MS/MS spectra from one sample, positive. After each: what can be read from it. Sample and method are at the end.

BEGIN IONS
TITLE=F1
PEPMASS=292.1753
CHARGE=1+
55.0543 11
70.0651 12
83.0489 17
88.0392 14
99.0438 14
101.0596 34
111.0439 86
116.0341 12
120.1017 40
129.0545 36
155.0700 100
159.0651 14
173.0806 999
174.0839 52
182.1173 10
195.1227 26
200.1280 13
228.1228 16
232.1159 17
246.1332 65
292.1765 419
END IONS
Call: The ion is C13H26NO6+. RT = 0.5 min.
Peak assignments: 111.0439 C6H7O2+ | 120.1017 C5H14NO2+ | 155.0700 C8H11O3+ | 173.0806 C8H13O4+ | 246.1332 C11H20NO5+ | 292.1765 precursor

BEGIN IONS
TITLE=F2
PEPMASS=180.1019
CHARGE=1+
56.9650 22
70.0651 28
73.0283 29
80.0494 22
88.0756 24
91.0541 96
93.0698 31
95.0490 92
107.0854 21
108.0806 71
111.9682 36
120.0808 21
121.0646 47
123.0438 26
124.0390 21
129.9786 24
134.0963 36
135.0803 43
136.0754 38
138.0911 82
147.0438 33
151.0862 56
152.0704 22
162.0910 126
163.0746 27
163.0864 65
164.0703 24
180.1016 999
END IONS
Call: The ion is C10H14NO2+. RT = 0.5 min.
Peak assignments: 70.0651 C4H8N+ | 73.0283 C3H5O2+ | 80.0494 C5H6N+ | 88.0756 C4H10NO+ | 91.0541 C7H7+ | 93.0698 C7H9+ | 95.0490 C6H7O+ | 107.0854 C8H11+ | 108.0806 C7H10N+ | 120.0808 C8H10N+ | 121.0646 C8H9O+ | 123.0438 C7H7O2+ | 124.0390 C6H6NO2+ | 134.0963 C9H12N+ | 135.0803 C9H11O+ | 136.0754 C8H10NO+ | 138.0911 C8H12NO+ | 152.0704 C8H10NO2+ | 162.0910 C10H12NO+ | 163.0746 C10H11O2+ | 164.0703 C9H10NO2+ | 180.1016 precursor

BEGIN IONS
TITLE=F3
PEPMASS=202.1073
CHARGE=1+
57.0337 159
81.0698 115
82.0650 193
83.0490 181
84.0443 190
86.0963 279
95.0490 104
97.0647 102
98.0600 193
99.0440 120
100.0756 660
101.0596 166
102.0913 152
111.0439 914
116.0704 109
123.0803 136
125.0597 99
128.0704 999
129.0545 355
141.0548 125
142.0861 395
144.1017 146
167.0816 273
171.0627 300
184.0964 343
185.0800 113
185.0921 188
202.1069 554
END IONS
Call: The ion is C9H16NO4+. RT = 0.5 min.
Peak assignments: 57.0337 C3H5O+ | 81.0698 C6H9+ | 83.0490 C5H7O+ | 95.0490 C6H7O+ | 97.0647 C6H9O+ | 99.0440 C5H7O2+ | 101.0596 C5H9O2+ | 111.0439 C6H7O2+ | 123.0803 C8H11O+ | 125.0597 C7H9O2+ | 129.0545 C6H9O3+ | 141.0548 C7H9O3+ | 184.0964 C9H14NO3+ | 185.0800 C9H13O4+ | 202.1069 precursor

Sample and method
Source given for the study: built environment
Mass spectrometer: Q Exactive
Preparation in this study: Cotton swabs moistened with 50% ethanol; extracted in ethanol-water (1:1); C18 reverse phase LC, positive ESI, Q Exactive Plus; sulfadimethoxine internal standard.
Surface location: stair_handrail
Method: C18 positive ESI Q Exactive Plus
Setting: teaching building
Extract: 50% ethanol
Material: metal surface swab
Project: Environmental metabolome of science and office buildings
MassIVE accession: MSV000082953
